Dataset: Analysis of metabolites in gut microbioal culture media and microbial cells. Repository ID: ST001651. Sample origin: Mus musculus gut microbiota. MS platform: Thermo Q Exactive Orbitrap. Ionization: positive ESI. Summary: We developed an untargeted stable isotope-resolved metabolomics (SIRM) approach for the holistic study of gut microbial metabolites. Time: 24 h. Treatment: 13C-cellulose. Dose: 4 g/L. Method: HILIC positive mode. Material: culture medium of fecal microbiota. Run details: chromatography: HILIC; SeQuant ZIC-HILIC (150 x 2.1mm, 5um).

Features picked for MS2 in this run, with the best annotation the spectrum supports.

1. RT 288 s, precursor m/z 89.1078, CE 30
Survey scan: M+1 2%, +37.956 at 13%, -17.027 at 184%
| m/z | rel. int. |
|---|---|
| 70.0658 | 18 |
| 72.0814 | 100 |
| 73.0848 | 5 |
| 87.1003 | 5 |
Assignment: Composition C4H13N2+; not identified further. Class: Organonitrogen compounds.
Structure candidates for C4H12N2 [M+H]+, most likely first: 1,1-Dimethylethylenediamine, CN(C)CCN: 30%; Putrescine, NCCCCN: 7%; other: 63%
Fragment ions: 72.0814 C4H10N+

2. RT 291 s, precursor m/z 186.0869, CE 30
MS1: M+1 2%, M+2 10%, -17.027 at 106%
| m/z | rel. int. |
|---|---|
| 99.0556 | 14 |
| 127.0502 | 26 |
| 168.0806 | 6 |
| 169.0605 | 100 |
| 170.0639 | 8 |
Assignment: Composition C7H12N3O3+; not identified further.
Structure candidates for C7H11N3O3 [M+H]+, most likely first: 2-(5-methyl-3,6-dioxopiperazin-2-yl)acetamide, CC1NC(=O)C(CC(N)=O)NC1=O: 13%; other: 87%
Fragment ions: 99.0556 C4H7N2O+; 127.0502 C5H7N2O2+; 169.0605 C7H9N2O3+

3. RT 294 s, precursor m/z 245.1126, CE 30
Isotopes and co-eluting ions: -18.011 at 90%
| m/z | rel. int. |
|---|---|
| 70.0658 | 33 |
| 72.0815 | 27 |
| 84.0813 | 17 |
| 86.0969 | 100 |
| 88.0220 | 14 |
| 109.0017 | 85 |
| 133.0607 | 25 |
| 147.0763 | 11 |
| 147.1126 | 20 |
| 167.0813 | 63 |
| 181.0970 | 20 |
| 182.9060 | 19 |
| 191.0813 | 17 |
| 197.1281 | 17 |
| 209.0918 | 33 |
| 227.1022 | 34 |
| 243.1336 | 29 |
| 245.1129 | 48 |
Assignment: Best ion formula, uncertain: C10H17N2O5+. Another ion of the same compound would help confirm this.
Fragment ions: 70.0658 C4H8N+; 72.0815 C4H10N+; 84.0813 C5H10N+; 86.0969 C5H12N+; 133.0607 C4H9N2O3+; 147.0763 C5H11N2O3+; 147.1126 C6H15N2O2+; 167.0813 C8H11N2O2+; 181.0970 C9H13N2O2+; 191.0813 C10H11N2O2+; 209.0918 C10H13N2O3+; 227.1022 C10H15N2O4+; 245.1129 C10H17N2O5+ precursor

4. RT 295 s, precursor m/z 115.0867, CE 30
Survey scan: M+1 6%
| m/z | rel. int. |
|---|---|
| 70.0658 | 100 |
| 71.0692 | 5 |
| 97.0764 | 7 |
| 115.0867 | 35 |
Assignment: Composition C5H11N2O+; not identified further.
Structure candidates, most likely first: 3-aminopiperidin-2-one, NC1CCCNC1=O as [M+H]+: 15%; Ornithine, NCCCC(N)C(=O)O as [M+H-H2O]+: 15%; prolinamide, NC(=O)C1CCCN1 as [M+H]+: 4%; other: 66%
Fragment ions: 70.0658 C4H8N+; 97.0764 C5H9N2+; 115.0867 C5H11N2O+ precursor

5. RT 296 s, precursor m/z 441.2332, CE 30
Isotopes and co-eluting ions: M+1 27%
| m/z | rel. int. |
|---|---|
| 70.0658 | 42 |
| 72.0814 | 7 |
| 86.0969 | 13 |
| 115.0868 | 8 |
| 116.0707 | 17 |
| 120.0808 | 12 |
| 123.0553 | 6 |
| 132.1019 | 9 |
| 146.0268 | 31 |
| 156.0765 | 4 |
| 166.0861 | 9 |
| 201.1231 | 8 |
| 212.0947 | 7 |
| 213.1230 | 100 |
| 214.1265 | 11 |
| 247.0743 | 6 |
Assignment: Likely formula C20H32N4O7 ([M+H]+, ion C20H33N4O7+).
Fragment ions: 70.0658 C4H8N+; 72.0814 C4H10N+; 86.0969 C5H12N+; 115.0868 C5H11N2O+; 116.0707 C5H10NO2+; 120.0808 C8H10N+; 123.0553 C6H7N2O+; 132.1019 C6H14NO2+; 156.0765 C6H10N3O2+; 166.0861 C9H12NO2+; 201.1231 C9H17N2O3+; 213.1230 C10H17N2O3+

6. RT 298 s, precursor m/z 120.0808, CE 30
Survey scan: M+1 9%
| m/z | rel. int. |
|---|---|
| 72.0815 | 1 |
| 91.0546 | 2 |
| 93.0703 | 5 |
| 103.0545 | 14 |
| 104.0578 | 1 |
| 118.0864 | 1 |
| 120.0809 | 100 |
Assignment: Composition C8H10N+; not identified further. Possibly formed in the source.
Fragment ions: 91.0546 C7H7+; 93.0703 C7H9+; 103.0545 C8H7+; 120.0809 C8H10N+ precursor

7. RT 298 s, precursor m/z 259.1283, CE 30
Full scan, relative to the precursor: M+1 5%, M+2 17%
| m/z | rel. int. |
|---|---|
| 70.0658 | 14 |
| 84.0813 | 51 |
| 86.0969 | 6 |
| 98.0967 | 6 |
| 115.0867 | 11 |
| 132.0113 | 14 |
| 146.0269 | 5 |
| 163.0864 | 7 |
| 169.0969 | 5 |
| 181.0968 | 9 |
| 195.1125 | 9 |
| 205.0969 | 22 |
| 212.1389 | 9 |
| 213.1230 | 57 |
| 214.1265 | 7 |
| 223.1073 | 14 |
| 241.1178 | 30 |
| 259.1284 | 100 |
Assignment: Likely formula C11H18N2O5 ([M+H]+, ion C11H19N2O5+). Class: Carboxylic acids and derivatives.
Fragment ions: 70.0658 C4H8N+; 84.0813 C5H10N+; 86.0969 C5H12N+; 98.0967 C6H12N+; 115.0867 C5H11N2O+; 163.0864 C9H11N2O+; 169.0969 C8H13N2O2+; 181.0968 C9H13N2O2+; 195.1125 C10H15N2O2+; 205.0969 C11H13N2O2+; 213.1230 C10H17N2O3+; 223.1073 C11H15N2O3+; 241.1178 C11H17N2O4+; 259.1284 C11H19N2O5+ precursor

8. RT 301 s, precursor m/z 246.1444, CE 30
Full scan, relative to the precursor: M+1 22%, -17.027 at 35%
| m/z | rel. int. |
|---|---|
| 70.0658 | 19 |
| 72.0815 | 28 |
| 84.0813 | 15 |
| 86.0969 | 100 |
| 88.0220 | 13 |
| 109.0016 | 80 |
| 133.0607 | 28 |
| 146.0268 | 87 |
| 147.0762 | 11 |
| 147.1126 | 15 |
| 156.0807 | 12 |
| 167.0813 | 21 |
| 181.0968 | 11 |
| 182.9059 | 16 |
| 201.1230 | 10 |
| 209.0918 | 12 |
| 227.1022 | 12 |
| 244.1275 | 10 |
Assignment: Likely formula C10H19N3O4 ([M+H]+, ion C10H20N3O4+). Class: Carboxylic acids and derivatives.
Fragment ions: 70.0658 C4H8N+; 72.0815 C4H10N+; 84.0813 C5H10N+; 86.0969 C5H12N+; 133.0607 C4H9N2O3+; 147.0762 C5H11N2O3+; 147.1126 C6H15N2O2+; 167.0813 C8H11N2O2+; 181.0968 C9H13N2O2+; 201.1230 C9H17N2O3+

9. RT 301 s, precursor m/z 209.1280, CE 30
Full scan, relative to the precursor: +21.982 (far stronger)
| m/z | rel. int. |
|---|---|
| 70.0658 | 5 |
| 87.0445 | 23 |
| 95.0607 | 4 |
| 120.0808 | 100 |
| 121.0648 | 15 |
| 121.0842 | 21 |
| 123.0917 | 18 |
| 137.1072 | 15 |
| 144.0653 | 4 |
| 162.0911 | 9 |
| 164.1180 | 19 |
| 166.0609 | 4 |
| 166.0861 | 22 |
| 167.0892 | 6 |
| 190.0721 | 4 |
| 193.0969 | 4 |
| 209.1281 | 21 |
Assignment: Composition C11H17N2O2+; not identified further. Another ion of the same compound would help confirm this.
Fragment ions: 70.0658 C4H8N+; 87.0445 C4H7O2+; 95.0607 C5H7N2+; 120.0808 C8H10N+; 121.0648 C8H9O+; 123.0917 C7H11N2+; 137.1072 C8H13N2+; 162.0911 C10H12NO+; 166.0861 C9H12NO2+; 193.0969 C10H13N2O2+; 209.1281 C11H17N2O2+ precursor

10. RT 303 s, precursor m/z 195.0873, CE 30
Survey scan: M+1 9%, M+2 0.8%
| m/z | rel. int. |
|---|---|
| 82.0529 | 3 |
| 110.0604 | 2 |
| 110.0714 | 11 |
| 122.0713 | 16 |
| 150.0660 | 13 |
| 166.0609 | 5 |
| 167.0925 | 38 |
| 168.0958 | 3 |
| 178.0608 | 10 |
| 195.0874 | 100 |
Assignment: Composition C8H11N4O2+; not identified further. Class: Carboxylic acids and derivatives.
Fragment ions: 110.0604 C6H8NO+; 110.0714 C5H8N3+; 122.0713 C6H8N3+; 150.0660 C7H8N3O+; 166.0609 C7H8N3O2+; 167.0925 C7H11N4O+; 178.0608 C8H8N3O2+; 195.0874 C8H11N4O2+ precursor

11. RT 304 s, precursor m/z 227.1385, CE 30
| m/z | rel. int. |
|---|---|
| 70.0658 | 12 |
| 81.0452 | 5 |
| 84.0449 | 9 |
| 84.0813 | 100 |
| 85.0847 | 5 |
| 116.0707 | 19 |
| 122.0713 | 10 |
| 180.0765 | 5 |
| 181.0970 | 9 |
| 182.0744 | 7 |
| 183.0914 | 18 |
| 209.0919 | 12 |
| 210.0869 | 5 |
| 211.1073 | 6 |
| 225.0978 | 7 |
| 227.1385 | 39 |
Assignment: Likely formula C11H18N2O3 ([M+H]+, ion C11H19N2O3+).
Fragment ions: 70.0658 C4H8N+; 81.0452 C4H5N2+; 84.0449 C4H6NO+; 84.0813 C5H10N+; 116.0707 C5H10NO2+; 181.0970 C9H13N2O2+; 211.1073 C10H15N2O3+; 227.1385 C11H19N2O3+ precursor

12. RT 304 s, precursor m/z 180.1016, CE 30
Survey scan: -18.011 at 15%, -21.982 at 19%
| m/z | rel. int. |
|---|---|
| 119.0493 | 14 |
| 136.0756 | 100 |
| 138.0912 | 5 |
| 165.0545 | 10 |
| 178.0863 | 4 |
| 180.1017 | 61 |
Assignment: Composition C10H14NO2+; not identified further.
Fragment ions: 119.0493 C8H7O+; 136.0756 C8H10NO+; 138.0912 C8H12NO+; 180.1017 C10H14NO2+ precursor
